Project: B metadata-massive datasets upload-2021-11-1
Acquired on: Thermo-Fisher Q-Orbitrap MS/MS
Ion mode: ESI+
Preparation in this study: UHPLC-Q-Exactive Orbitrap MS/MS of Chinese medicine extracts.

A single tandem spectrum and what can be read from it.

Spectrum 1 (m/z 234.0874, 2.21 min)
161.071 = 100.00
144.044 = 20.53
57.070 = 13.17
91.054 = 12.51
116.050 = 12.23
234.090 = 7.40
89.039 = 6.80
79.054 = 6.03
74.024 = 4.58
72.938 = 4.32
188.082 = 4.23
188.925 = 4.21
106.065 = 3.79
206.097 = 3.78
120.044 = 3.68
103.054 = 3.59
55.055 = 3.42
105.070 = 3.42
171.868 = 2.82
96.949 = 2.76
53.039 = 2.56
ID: Ion formula probably C11H12N3O3+.
Annotated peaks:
74.024 C2H4NO2+
79.054 C6H7+
89.039 C7H5+
91.054 C7H7+
116.050 C8H6N+
144.044 C9H6NO+
161.071 C9H9N2O+
188.082 C10H10N3O+
234.090 precursor
